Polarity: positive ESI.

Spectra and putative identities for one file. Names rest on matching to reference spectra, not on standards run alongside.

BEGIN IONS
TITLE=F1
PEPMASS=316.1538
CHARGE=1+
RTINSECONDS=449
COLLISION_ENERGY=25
70.0655 44 C4H8N+
81.0703 113 C6H9+
91.0546 81 C7H7+
93.0702 240 C7H9+
96.0446 47 C5H6NO+
103.0543 52 C8H7+
106.0653 541 C7H8N+
109.0649 596 C7H9O+
111.0806 52 C7H11O+
119.0492 178 C8H7O+ (C10H15NO3 lost)
121.0648 939 C8H9O+ (C10H13NO3 lost)
123.0805 55 C8H11O+ (C10H11NO3 lost)
131.0490 999 C9H7O+ (C9H15NO3 lost)
132.0443 395 C8H6NO+ (C10H16O3 lost)
136.0754 104 C8H10NO+ (C10H12O3 lost)
137.0597 53 C8H9O2+ (C10H13NO2 lost)
148.0755 128 C9H10NO+ (C9H12O3 lost)
151.0751 558 C9H11O2+ (C9H11NO2 lost)
154.0862 99 C8H12NO2+ (C10H10O2 lost)
163.0751 214 C10H11O2+ (C8H11NO2 lost)
168.1017 354 C9H14NO2+ (C9H8O2 lost)
169.1005 45 C13H13+ (C5H9NO4 lost)
184.0754 73 C12H10NO+ (C6H12O3 lost)
242.1172 150 C15H16NO2+ (C3H6O2 lost)
256.1325 222 C16H18NO2+ (C2H4O2 lost)
274.1432 475 C16H20NO3+ (C2H2O lost)
298.1427 44
316.1548 84 precursor
END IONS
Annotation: Ion C18H22NO4+, likely [M+H]+ of C18H21NO4; structure open. (p = 0.82)

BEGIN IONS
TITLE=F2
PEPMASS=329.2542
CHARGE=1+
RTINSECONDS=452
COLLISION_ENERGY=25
57.0703 7 C4H9+
60.0562 19
68.0200 8
70.0657 80 C4H8N+
71.0860 14 C5H11+
72.0813 12 C4H10N+
81.0700 8 C6H9+
85.1014 7 C6H13+
95.0857 6 C7H11+
98.9844 23
112.0870 39 C5H10N3+
113.0709 14 C5H9N2O+
114.1027 20 C5H12N3+
115.0867 50 C5H11N2O+
116.0707 76 C5H10NO2+
130.0972 11 C5H12N3O+ (C11H21NO2 lost)
131.0488 6
155.1428 14 C10H19O+ (C6H14N4O2 lost)
158.0921 179 C6H12N3O2+ (C10H21NO lost)
172.1694 9 C10H22NO+ (C6H11N3O2 lost)
174.9916 6
175.1187 108 C6H15N4O2+ (C10H18O lost)
226.2158 9 C14H28NO+ (C2H5N3O2 lost)
269.2214 20
270.2058 77 C15H28NO3+ (CH5N3 lost)
311.2429 6
312.2274 58 C16H30N3O3+ (NH3 lost)
329.2539 999 precursor
END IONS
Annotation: C10:0 N-Acyl Arginine, C16H32N4O3, [M+H]+, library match (level 2). SMILES CCCCCCCCCC(=O)NC(CCCN=C(N)N)C(=O)O

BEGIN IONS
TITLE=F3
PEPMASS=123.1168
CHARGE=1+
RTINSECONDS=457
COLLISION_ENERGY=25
55.0548 31
57.0705 37
67.0548 135 C5H7+ (C4H8 lost)
69.0704 23
79.0547 80 C6H7+ (C3H8 lost)
81.0703 999 C6H9+ (C3H6 lost)
95.0494 37
95.0858 89 C7H11+ (C2H4 lost)
123.1168 196 precursor
END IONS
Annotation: Ion formula C9H15+; adduct and structure open. (p = 1.00)

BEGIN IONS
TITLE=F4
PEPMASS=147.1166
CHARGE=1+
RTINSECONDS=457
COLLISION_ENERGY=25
55.0549 81 C4H7+ (C7H8 lost)
67.0548 59 C5H7+ (C6H8 lost)
69.0704 43 C5H9+ (C6H6 lost)
79.0546 40 C6H7+ (C5H8 lost)
81.0704 44 C6H9+ (C5H6 lost)
91.0546 366 C7H7+ (C4H8 lost)
93.0703 37
105.0700 999 C8H9+ (C3H6 lost)
117.0696 21
119.0856 868 C9H11+ (C2H4 lost)
145.1008 55
147.1166 754 precursor
END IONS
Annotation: Ion formula C11H15+; adduct and structure open. (p = 1.00)

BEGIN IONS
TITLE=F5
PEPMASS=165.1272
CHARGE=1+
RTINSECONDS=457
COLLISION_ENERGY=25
57.0341 42 C3H5O+ (C8H12 lost)
67.0548 133 C5H7+ (C6H10O lost)
69.0340 38
69.0704 36
72.9376 78
79.0546 95 C6H7+ (C5H10O lost)
81.0703 422 C6H9+ (C5H8O lost)
83.0495 54 C5H7O+ (C6H10 lost)
90.9480 84
91.0545 141 C7H7+ (C4H10O lost)
93.0701 208 C7H9+ (C4H8O lost)
95.0493 38
95.0858 175 C7H11+ (C4H6O lost)
97.0652 42 C6H9O+ (C5H8 lost)
104.9635 86
105.0700 420 C8H9+ (C3H8O lost)
107.0857 235 C8H11+ (C3H6O lost)
108.9583 38
109.0649 76 C7H9O+ (C4H8 lost)
109.1014 35
119.0855 313 C9H11+ (C2H6O lost)
121.1011 566 C9H13+ (C2H4O lost)
122.9738 159
123.0804 62 C8H11O+ (C3H6 lost)
123.1167 156 C9H15+ (C2H2O lost)
147.1165 999 C11H15+ (H2O lost)
150.9684 47
165.1271 995 precursor
END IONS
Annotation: Ion formula C11H17O+; adduct and structure open. Class: Organooxygen compounds. (p = 1.00)

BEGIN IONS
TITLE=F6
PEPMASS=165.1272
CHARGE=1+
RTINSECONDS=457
123.1168 784 C9H15+ (C2H2O lost)
124.1202 78
127.1116 68 C8H15O+ (C3H2 lost)
147.1166 999 C11H15+ (H2O lost)
148.1199 128
END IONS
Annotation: Ion formula C11H17O+; adduct and structure open. (p = 1.00)

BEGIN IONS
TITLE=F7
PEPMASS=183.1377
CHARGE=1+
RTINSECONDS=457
123.1168 496 C9H15+ (C2H4O2 lost)
124.1202 49
127.1116 43 C8H15O+ (C3H4O lost)
147.1166 632 C11H15+ (2 H2O lost)
148.1199 81
165.1272 999 C11H17O+ (H2O lost)
166.1305 128
END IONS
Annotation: Ion formula C11H19O2+; adduct and structure open. Class: Lactones. (p = 1.00)

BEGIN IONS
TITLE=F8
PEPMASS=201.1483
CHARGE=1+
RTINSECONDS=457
123.1168 496 C9H15+ (C2H6O3 lost)
124.1202 49
127.1116 43 C8H15O+ (C3H6O2 lost)
147.1166 632 C11H15+ (3 H2O lost)
148.1199 81
165.1272 999 C11H17O+ (2 H2O lost)
166.1305 128
183.1377 584 C11H19O2+ (H2O lost)
184.1409 93
END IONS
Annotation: Ion formula C11H21O3+; adduct and structure open. (p = 0.99)

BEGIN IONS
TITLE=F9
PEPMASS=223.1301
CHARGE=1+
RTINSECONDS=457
123.1168 496 C9H15+ (C2H5NaO3 lost)
124.1202 49
127.1116 43 C8H15O+ (C3H5NaO2 lost)
147.1166 632 C11H15+ (H5NaO3 lost)
148.1199 81
165.1272 999 C11H17O+ (H3NaO2 lost)
166.1305 128
183.1377 584 C11H19O2+ (HNaO lost)
184.1409 93
197.1532 21
201.1483 525
202.1517 65
END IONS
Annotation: Ion C11H20NaO3+, likely [M+Na]+ of C11H20O3; structure open. This ion alone may not settle the call. (p = 0.92)

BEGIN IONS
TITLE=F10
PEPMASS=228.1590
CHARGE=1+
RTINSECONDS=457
123.1168 496 C9H15+ (C3H7NO3 lost)
124.1202 49
127.1116 43 C8H15O+ (C4H7NO2 lost)
165.1272 999 C11H17O+ (CH5NO2 lost)
166.1305 128
183.1377 584 C11H19O2+ (CH3NO lost)
184.1409 93
197.1532 21
201.1483 525 C11H21O3+ (HCN lost)
202.1517 65
END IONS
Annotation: Ion formula C12H22NO3+; adduct and structure open. (p = 0.96)

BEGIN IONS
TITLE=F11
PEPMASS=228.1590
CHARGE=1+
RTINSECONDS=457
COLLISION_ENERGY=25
56.0502 41 C3H6N+ (C9H16O3 lost)
57.0705 999 C4H9+ (C8H13NO3 lost)
67.0548 50 C5H7+ (C7H15NO3 lost)
74.0605 260 C3H8NO+ (C9H14O2 lost)
102.0552 641 C4H8NO2+ (C8H14O lost)
109.1013 98 C8H13+ (C4H9NO3 lost)
127.1117 578 C8H15O+ (C4H7NO2 lost)
210.1484 55 C12H20NO2+ (H2O lost)
228.1590 36 precursor
END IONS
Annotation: Ion formula C12H22NO3+; adduct and structure open. Class: Carboxylic acids and derivatives. (p = 1.00)

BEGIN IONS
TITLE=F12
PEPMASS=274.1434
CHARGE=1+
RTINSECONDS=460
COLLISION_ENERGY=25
67.0548 190 C5H7+
69.0704 26
95.0494 999 C6H7O+ (C10H13NO2 lost)
112.0758 802 C6H10NO+ (C10H10O2 lost)
121.0648 357 C8H9O+ (C8H11NO2 lost)
131.0491 32
163.0751 39
200.1066 62 C13H14NO+ (C3H6O2 lost)
242.1169 54 C15H16NO2+ (CH4O lost)
274.1394 39
END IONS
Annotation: Ion C16H20NO3+, likely [M+H]+ of C16H19NO3; structure open. (p = 0.95).
Structure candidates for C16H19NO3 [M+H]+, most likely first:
- 0.20 CC=CC=CC(=O)NC(CC(=O)OC)c1ccccc1 (in silico)
- 0.80 something else

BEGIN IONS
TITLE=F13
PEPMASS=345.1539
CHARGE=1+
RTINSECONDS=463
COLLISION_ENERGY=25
69.0340 999 C4H5O+
87.0444 67 C4H7O2+
155.0700 279 C8H11O3+ (C8H14O5 lost)
173.0805 34
241.1066 31
259.1171 26
END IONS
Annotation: Ion C16H25O8+, likely [M+H]+ of C16H24O8; structure open. (p = 0.94).
Structure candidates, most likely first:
- 0.44 CC1CC(=O)OC(C)CC(=O)OC(C)CC(=O)OC(C)CC(=O)O1 as [M+H]+
- 0.09 CC1CC(=O)OC(C)C(=O)CCC(=O)OC(C)C(O)CCC(=O)O1 as [M+H]+
- 0.04 CC(O)CC(=O)OC(C)CC(=O)OC(C)CC(=O)OC(C)CC(=O)O as [M+H-H2O]+
- 0.03 CC1CC(=O)OC(C)CC(=O)OC(C)CC(O)C(O)C=CC(=O)O1 as [M+H]+ (in silico)
- 0.40 something else

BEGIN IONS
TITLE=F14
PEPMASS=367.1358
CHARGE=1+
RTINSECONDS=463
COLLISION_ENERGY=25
59.0498 11 C3H7O+
109.0263 7 C4H6NaO2+
195.0625 139 C8H12NaO4+ (C8H12O4 lost)
281.0990 166 C12H18NaO6+ (C4H6O2 lost)
367.1357 999 precursor
END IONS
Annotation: Ion formula C16H24NaO8+; adduct and structure open. (p = 0.97)

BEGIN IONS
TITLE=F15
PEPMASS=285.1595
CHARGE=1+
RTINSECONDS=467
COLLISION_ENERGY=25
91.0545 40
93.0702 263 C7H9+ (C10H12N2O2 lost)
103.0544 28
106.0654 31
121.0648 999 C8H9O+ (C9H12N2O lost)
131.0490 40 C9H7O+ (C8H14N2O lost)
138.0912 32
148.0753 20
226.1221 143 C15H16NO+ (C2H5NO lost)
268.1326 279 C17H18NO2+ (NH3 lost)
285.1592 21 precursor
END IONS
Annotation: Ion formula C17H21N2O2+; adduct and structure open. (p = 0.99)

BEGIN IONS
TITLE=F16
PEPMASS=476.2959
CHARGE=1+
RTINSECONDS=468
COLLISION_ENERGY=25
52.9221 52
60.0450 396 C2H6NO+
69.0704 25 C5H9+
70.0657 23 C4H8N+
86.0968 194 C5H12N+
88.0397 16
106.0501 67 C3H8NO3+
132.1018 165 C6H14NO2+
153.1271 100 C10H17O+
155.1176 20 C8H15N2O+
173.1286 38 C8H17N2O2+
194.1531 19 C12H20NO+
199.1073 20 C9H15N2O3+
201.1233 32 C9H17N2O3+
212.1641 168 C12H22NO2+
219.1337 44 C9H19N2O4+
222.1481 36 C13H20NO2+
230.1743 28 C12H24NO3+
240.1588 283 C13H22NO3+
258.1696 48 C13H24NO4+
307.2371 22
327.1900 17
345.2016 163 C16H29N2O6+ (C6H13NO2 lost)
353.2422 65
371.2536 52 C19H35N2O5+ (C3H7NO3 lost)
389.2641 19 C19H37N2O6+ (C3H5NO2 lost)
458.2922 37
476.2962 999 precursor
END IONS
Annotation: Ion C22H42N3O8+, likely [M+H]+ of C22H41N3O8; structure open. Class: Polypeptides. (p = 1.00)

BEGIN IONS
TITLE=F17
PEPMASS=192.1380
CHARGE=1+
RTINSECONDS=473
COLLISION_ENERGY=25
72.0449 39
100.0759 73 C5H10NO+ (C7H8 lost)
119.0491 999 C8H7O+ (C4H11N lost)
192.1379 841 precursor
END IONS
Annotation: Ion formula C12H18NO+; adduct and structure open. Class: Benzene and substituted derivatives. (p = 1.00)

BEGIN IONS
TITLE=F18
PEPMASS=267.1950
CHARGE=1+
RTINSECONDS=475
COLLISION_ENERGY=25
67.0548 257 C5H7+
69.0704 431 C5H9+ (C11H18O3 lost)
71.0497 242 C4H7O+ (C12H20O2 lost)
79.0547 159 C6H7+ (C10H20O3 lost)
81.0703 348 C6H9+ (C10H18O3 lost)
83.0859 108 C6H11+ (C10H16O3 lost)
91.0545 101 C7H7+ (C9H20O3 lost)
93.0701 253 C7H9+ (C9H18O3 lost)
95.0857 145 C7H11+ (C9H16O3 lost)
97.0651 397 C6H9O+ (C10H18O2 lost)
107.0858 166 C8H11+ (C8H16O3 lost)
109.0649 489 C7H9O+ (C9H18O2 lost)
109.1014 138 C8H13+ (C8H14O3 lost)
113.0597 280 C6H9O2+ (C10H18O lost)
119.0855 132 C9H11+ (C7H16O3 lost)
121.1012 209 C9H13+ (C7H14O3 lost)
127.0753 98 C7H11O2+ (C9H16O lost)
133.1011 205 C10H13+ (C6H14O3 lost)
135.1167 348 C10H15+ (C6H12O3 lost)
137.0595 299 C8H9O2+ (C8H18O lost)
139.1115 255 C9H15O+ (C7H12O2 lost)
147.1165 153 C11H15+ (C5H12O3 lost)
153.1272 144 C10H17O+ (C6H10O2 lost)
203.1791 265 C15H23+ (CH2O2 + H2O lost)
221.1896 212 C15H25O+ (CH2O2 lost)
231.1740 183 C16H23O+ (2 H2O lost)
249.1843 381 C16H25O2+ (H2O lost)
267.1947 999 precursor
END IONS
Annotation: Ion formula C16H27O3+; adduct and structure open. (p = 0.99)

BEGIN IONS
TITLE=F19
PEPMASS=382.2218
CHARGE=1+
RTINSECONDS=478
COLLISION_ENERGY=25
60.0451 225 C2H6NO+
81.0704 178 C6H9+
95.0495 199 C6H7O+
95.0855 68 C7H11+
105.0699 70 C8H9+
107.0854 77 C8H11+
119.0854 71 C9H11+
121.1008 70 C9H13+
123.1164 102 C9H15+
137.0595 87 C8H9O2+
147.1165 267 C11H15+
149.1321 83 C11H17+
152.0704 133 C8H10NO2+
154.0861 596 C8H12NO2+
165.1271 229 C11H17O+
167.1430 156 C11H19O+
172.0961 90 C8H14NO3+
183.1378 196 C11H19O2+ (C9H13NO4 lost)
229.1419 67
269.1514 71
287.1635 85 C18H23O3+ (C2H9NO3 lost)
310.1796 85 C20H24NO2+ (H8O4 lost)
328.1900 644 C20H26NO3+ (3 H2O lost)
329.1744 113 C20H25O4+ (2 H2O + NH3 lost)
346.2006 853 C20H28NO4+ (2 H2O lost)
347.1843 130
364.2111 999 C20H30NO5+ (H2O lost)
382.2225 410 precursor
END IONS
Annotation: Ion formula C20H32NO6+; adduct and structure open. (p = 0.99)

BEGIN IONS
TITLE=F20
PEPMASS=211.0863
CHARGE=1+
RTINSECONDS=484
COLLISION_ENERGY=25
70.0657 16
86.0968 6
169.0756 20 C11H9N2+ (C2H2O lost)
183.1487 7
193.0757 30 C13H9N2+ (H2O lost)
211.0862 999 precursor
END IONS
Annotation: Ion C13H11N2O+, likely [M+H]+ of C13H10N2O; structure open. (p = 0.96).
Structure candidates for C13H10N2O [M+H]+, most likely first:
- 0.27 1-acetyl beta carboline, CC(=O)c1nccc2c1[nH]c1ccccc12
- 0.73 something else
